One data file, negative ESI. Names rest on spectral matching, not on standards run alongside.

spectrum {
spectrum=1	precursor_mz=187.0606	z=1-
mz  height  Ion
57.0343  7  C3H5O-
59.0135  100  C2H3O2-
60.0170  6
69.0345  6  C4H5O-
71.0137  12  C3H3O2-
71.0500  15  C4H7O-
72.9931  5  C2HO3-
73.0293  14  C3H5O2-
81.9717  5
83.0503  36  C5H7O-
84.0538  6
85.0296  11  C4H5O2-
87.0090  9  C3H3O3-
88.0407  7
97.0298  8  C5H5O2-
97.0662  7  C6H9O-
99.0458  6  C5H7O2-
113.0609  6  C6H9O2-
114.0736  6
115.0399  17  C5H7O3-
117.0194  11  C4H5O4-
125.0605  38  C7H9O2-
125.0966  6
126.0640  9
126.0735  10
127.0397  10  C6H7O3-
127.0765  21
129.0555  5  C6H9O3-
140.0476  6
143.0709  36  C7H11O3-
143.0997  13
144.0751  9
144.1032  20
151.0396  5  C8H7O3-
169.0497  7  C8H9O4-
187.0615  8  C8H11O5- (precursor)
}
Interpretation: Ion C8H11O5-, likely [M-H]- of C8H12O5; structure open. RT 4.1 min. CE 40.

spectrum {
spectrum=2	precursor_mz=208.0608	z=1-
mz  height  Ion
59.0135  76  C2H3O2-
60.0198  53
71.0137  6  C3H3O2-
72.0201  5
74.0239  4
78.9593  4
79.9573  9
80.9651  5
85.0297  5  C4H5O2-
86.0252  4  C3H4NO2-
86.0360  11
87.9254  36
90.9289  4
94.0304  5  C5H4NO-
97.0302  4
103.9206  40
118.9927  12
119.0503  5  C8H7O-
119.9143  4
120.0451  11  C7H6NO-
120.9390  16
121.0291  86  C7H5O2-
122.0326  4
123.9457  4
127.0732  11
128.0795  5
134.0606  14  C8H8NO-
144.0451  5  C9H6NO-
146.0244  35
146.0604  5  C9H8NO-
160.0401  6  C9H6NO2-
162.0556  100  C9H8NO2-
162.9825  13
163.0587  11
164.0712  48  C9H10NO2-
165.0190  4  C8H5O4-
}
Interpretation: The ion is C10H10NO4-. RT 4.4 min. CE 40.

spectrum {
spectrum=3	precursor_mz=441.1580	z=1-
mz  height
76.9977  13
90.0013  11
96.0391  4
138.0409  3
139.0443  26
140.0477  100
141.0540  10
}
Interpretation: No confident match or formula. RT 4.3 min. CE 40.

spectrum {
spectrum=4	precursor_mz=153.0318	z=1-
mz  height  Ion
64.9986  11
66.9943  22
78.9591  5  O3P-
108.9887  34
110.9844  100  CH4O4P-
125.0007  2
}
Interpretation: The ion is C4H10O4P-. RT 3.8 min. CE 40.

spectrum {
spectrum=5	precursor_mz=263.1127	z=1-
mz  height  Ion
59.0137  5  C2H3O2-
71.0138  6  C3H3O2-
72.9933  2
75.0477  7
79.9573  10
80.9653  19
81.0347  12  C5H5O-
83.0504  100  C5H7O-
84.0539  6
85.0296  3
87.0091  3
87.0456  6  C4H7O2-
89.0247  3
96.9603  2
96.9704  4
99.0457  2
101.0247  5  C4H5O3-
101.0613  18  C5H9O2-
113.0612  2
127.0397  6  C6H7O3-
128.0351  22
130.0872  31
131.0448  2
131.0905  7
132.0483  10
133.0518  17
135.0659  9  C5H11O4-
135.1042  9
136.1076  13
145.0503  59  C6H9O4-
146.0533  4
173.1009  5
202.1450  5
207.0873  3
}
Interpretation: The ion is C11H19O7-. RT 4.5 min. CE 40.

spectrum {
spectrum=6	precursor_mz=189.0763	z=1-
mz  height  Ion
59.0135  23  C2H3O2-
73.0294  9  C3H5O2-
75.0087  3
85.0298  3
85.0661  25  C5H9O-
87.0090  6  C3H3O3-
87.9257  2
102.9492  9
111.0089  6  C5H3O3-
111.0452  9  C6H7O2-
117.0193  3
127.0762  5  C7H11O2-
129.0555  100  C6H9O3-
130.0589  7
}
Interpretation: The ion is C8H13O5-. RT 4.6 min. CE 40.

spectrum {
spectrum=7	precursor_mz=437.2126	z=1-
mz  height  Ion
71.0137  9  C3H3O2-
88.0407  100  C3H6NO2-
89.0440  11
146.0820  28  C6H12NO3-
147.0854  8
218.1029  15  C9H16NO5-
219.1062  6
}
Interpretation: Formula C9H17NO5, ion [2M-H]-. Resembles pantothenic acid (CC(C)(CO)C(O)C(=O)NCCC(=O)O) but not peak for peak; possibly an isomer. Belongs to Organic oxygen compounds > Organooxygen compounds. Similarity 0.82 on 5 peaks. RT 4.2 min. CE 40.

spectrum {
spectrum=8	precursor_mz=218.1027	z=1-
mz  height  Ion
71.0137  13  C3H3O2-
71.0501  12  C4H7O-
88.0406  100  C3H6NO2-
89.0440  15
99.0457  5  C5H7O2-
116.0715  3  C5H10NO2-
146.0819  64  C6H12NO3-
147.0853  19
148.0883  2
218.1028  2  C9H16NO5- (precursor)
}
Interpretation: [M-H]-, C9H17NO5, CC(C)(CO)C(O)C(=O)NCCC(=O)O, pantothenic acid [level 2]. Compound class: Organic oxygen compounds > Organooxygen compounds. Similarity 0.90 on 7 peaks. RT 4.2 min. CE 40.

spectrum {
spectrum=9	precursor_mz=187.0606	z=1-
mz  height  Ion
59.0135  4  C2H3O2-
71.0499  3
72.9930  3
73.0293  3
83.0503  3
85.0296  3
97.0662  3
99.0822  2
100.9538  3
125.0604  100  C7H9O2-
125.0965  2
126.0642  8
127.0397  8  C6H7O3-
143.0709  13  C7H11O3-
169.0500  3
187.0605  10  C8H11O5- (precursor)
}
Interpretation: Ion C8H11O5-, likely [M-H]- of C8H12O5; structure open. RT 4.5 min. CE 40.

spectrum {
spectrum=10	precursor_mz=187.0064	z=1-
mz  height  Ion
57.0341  7  C3H5O-
59.0135  63  C2H3O2-
60.0170  7
61.0205  2
71.0137  8  C3H3O2-
71.0501  4  C4H7O-
73.0294  9  C3H5O2-
80.9652  100  HO3S-
83.0502  7  C5H7O-
85.0296  77  C4H5O2-
85.9303  5
86.0332  4
87.0090  10  C3H3O3-
87.0453  4
97.0662  2
100.9537  14
101.0250  4  C4H5O3-
101.9257  2
109.0659  4
111.0088  5  C5H3O3-
117.0191  13  C4H5O4-
117.0556  51
118.0590  11
120.0656  2
121.0689  6
125.0605  13
125.0969  7
127.0761  6
143.0708  22
187.0067  10  C7H7O4S- (precursor)
}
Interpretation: Ion C7H7O4S-, likely [M-H]- of C7H8O4S; structure open. RT 4.3 min. CE 40.

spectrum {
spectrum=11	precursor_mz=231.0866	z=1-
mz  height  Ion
57.0345  11  C3H5O-
59.0135  16  C2H3O2-
71.0138  9  C3H3O2-
71.0503  4  C4H7O-
72.9932  8  C2HO3-
73.0294  20  C3H5O2-
75.0087  4
79.9576  4
80.9653  5
83.0503  5  C5H7O-
85.0297  10  C4H5O2-
87.0089  39  C3H3O3-
87.0454  10  C4H7O2-
97.0663  8  C6H9O-
99.0456  4  C5H7O2-
99.9263  17
101.0248  26  C4H5O3-
101.0610  18  C5H9O2-
111.0454  8  C6H7O2-
113.0608  4  C6H9O2-
115.0401  9  C5H7O3-
115.0763  100  C6H11O2-
115.9206  10
116.0714  4
116.9285  8
123.0816  5  C8H11O-
125.0607  16  C7H9O2-
125.0970  5  C8H13O-
143.0709  39  C7H11O3-
145.0139  9  C5H5O5-
151.0755  4  C9H11O2-
169.0863  24  C9H13O3-
189.0964  3
201.0078  5
213.0761  13  C10H13O5-
231.0868  24  C10H15O6- (precursor)
}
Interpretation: The ion is C10H15O6-. RT 4.5 min. CE 40.

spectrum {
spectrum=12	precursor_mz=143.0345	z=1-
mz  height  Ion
99.0457  100  C5H7O2-
100.0490  6
143.0346  6  C6H7O4- (precursor)
}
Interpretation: Ion C6H7O4-, likely [M-H]- of C6H8O4; structure open. RT 4.6 min. CE 40.
Candidates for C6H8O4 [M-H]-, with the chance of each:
  Dihydromuconic acid, O=C(O)CC=CCC(=O)O, p=0.12
  2-methylideneglutaric acid, C=C(CCC(=O)O)C(=O)O, p=0.10
  dimethylmaleic acid, CC(C(=O)O)=C(C)C(=O)O, p=0.06
  3-Methylglutaconic acid, CC(=CC(=O)O)CC(=O)O, p=0.06
  none of these, p=0.66

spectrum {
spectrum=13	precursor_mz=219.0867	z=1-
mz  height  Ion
57.0342  10  C3H5O-
59.0136  7  C2H3O2-
71.0137  6  C3H3O2-
71.0501  36  C4H7O-
73.0293  4  C3H5O2-
80.9653  3
83.0505  3
87.0091  6  C3H3O3-
88.0406  11
97.0300  4
99.0456  37  C5H7O2-
101.0248  3
101.0614  6  C5H9O2-
109.0659  5  C7H9O-
111.0817  12  C7H11O-
113.0610  4
114.0736  8
115.0399  100  C5H7O3-
116.0432  4
127.0761  4
129.0553  4  C6H9O3-
133.0656  4
137.0970  5
138.1024  3
139.0762  10  C8H11O2-
143.1076  4
146.0818  6
155.0705  4
157.0867  13  C8H13O3-
173.0818  5  C8H13O4-
175.0974  4
183.0662  4
201.0764  48  C9H13O5-
202.0800  6
217.1071  3
219.0863  3  C9H15O6- (precursor)
}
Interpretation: The ion is C9H15O6-. RT 4.7 min. CE 40.

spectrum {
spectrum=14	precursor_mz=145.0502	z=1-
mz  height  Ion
81.0346  9  C5H5O-
83.0503  94  C5H7O-
84.0574  9
85.0630  5
87.9255  14
101.0611  100  C5H9O2-
102.0669  9
102.9491  11
103.0737  13
103.9207  4
118.9659  8
127.0398  6  C6H7O3-
145.0502  27  C6H9O4- (precursor)
}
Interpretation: The ion is C6H9O4-. Likely class: Fatty Acyls. RT 4.5 min. CE 40.

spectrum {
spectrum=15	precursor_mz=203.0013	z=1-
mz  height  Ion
57.0344  6  C3H5O-
59.0135  50  C2H3O2-
71.0136  11  C3H3O2-
71.0500  4
72.9930  4
73.0293  12  C3H5O2-
79.9572  8
80.9652  9  HO3S-
83.0503  4  C5H7O-
85.0295  16  C4H5O2-
87.0454  4
87.0564  6
96.9605  36  HO4S-
97.0664  5
99.0456  6  C5H7O2-
113.0247  3
115.0764  7
121.0291  22  C7H5O2-
123.0448  100  C7H7O2-
123.0811  6
124.0480  8
125.0604  10
128.0350  25
129.0382  6
130.0868  15
131.0902  2
157.1343  9
158.1373  8
158.9502  11
159.1404  5
160.1442  10
161.0461  4
173.0099  2
174.0025  4
185.0810  2
203.0012  11  C7H7O5S- (precursor)
}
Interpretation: Ion C7H7O5S-, likely [M-H]- of C7H8O5S; structure open. RT 4.3 min. CE 40.

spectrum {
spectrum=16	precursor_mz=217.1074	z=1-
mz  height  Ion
57.0342  26  C3H5O-
59.0135  9  C2H3O2-
71.0137  7  C3H3O2-
71.0501  25  C4H7O-
73.0294  7  C3H5O2-
81.0347  7  C5H5O-
83.0503  9  C5H7O-
85.0296  10  C4H5O2-
87.0091  3
87.0454  12  C4H7O2-
88.0406  17
97.0299  3
99.0457  32  C5H7O2-
101.0612  34  C5H9O2-
109.0659  3
111.0816  7  C7H11O-
114.0558  6
115.0399  38  C5H7O3-
119.0861  9  C9H11-
125.0605  7  C7H9O2-
135.0811  3
137.0968  100  C9H13O-
138.1015  15
139.0759  6  C8H11O2-
145.0500  5  C6H9O4-
146.0820  10
155.0711  3
157.0863  4
181.0869  3
199.0801  3
199.0969  21  C10H15O4-
200.0836  18
200.1016  4
201.0764  13  C9H13O5-
215.1089  3
217.1076  14  C10H17O5- (precursor)
}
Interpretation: The ion is C10H17O5-. RT 4.4 min. CE 40.

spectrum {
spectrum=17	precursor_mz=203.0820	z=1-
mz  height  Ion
72.0090  45  C2H2NO2-
73.0124  5
74.0247  49  C2H4NO2-
75.0282  5
97.0662  4
116.0505  100  C8H6N-
117.0538  42
118.0572  7
142.0657  24  C10H8N-
143.0694  14
159.0922  9  C10H11N2-
160.0955  5
203.0808  12  C11H11N2O2- (precursor)
}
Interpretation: Tentative: Tryptophan (C11H12N2O2, [M-H]-), [nH]1cc(CC(N)C(=O)O)c2ccccc12, or a close isomer. Class: Organoheterocyclic compounds / Indoles and derivatives. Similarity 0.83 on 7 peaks. RT 4.7 min. CE 40.

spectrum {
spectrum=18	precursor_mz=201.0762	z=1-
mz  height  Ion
57.0342  19  C3H5O-
59.0135  100  C2H3O2-
69.0344  16  C4H5O-
71.0137  26  C3H3O2-
71.0500  26  C4H7O-
73.0295  16  C3H5O2-
83.0502  12  C5H7O-
85.0296  30  C4H5O2-
85.0660  7  C5H9O-
86.0249  17
87.0089  43  C3H3O3-
87.0454  17  C4H7O2-
97.0296  10  C5H5O2-
97.0663  79  C6H9O-
99.0456  14  C5H7O2-
101.0247  13  C4H5O3-
103.0041  12  C3H3O4-
111.0814  12  C7H11O-
112.0403  6
113.0609  13  C6H9O2-
115.0398  34  C5H7O3-
115.0763  35  C6H11O2-
123.0812  14  C8H11O-
125.0604  17  C7H9O2-
129.0555  15  C6H9O3-
129.1031  12
130.0868  18
137.0602  44  C8H9O2-
138.0638  7
139.0761  29  C8H11O2-
141.0553  18  C7H9O3-
156.1025  32
157.0865  16  C8H13O3-
159.0655  12  C7H11O4-
185.0809  14
201.0761  16  C9H13O5- (precursor)
}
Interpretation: The ion is C9H13O5-. RT 4.4 min. CE 40.

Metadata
Source: Caenorhabditis elegans
Run details: fraction: 4.5-5 min; treatment: heat shock; method: negative mode; fractionation: fraction 4.5-5 min
Title: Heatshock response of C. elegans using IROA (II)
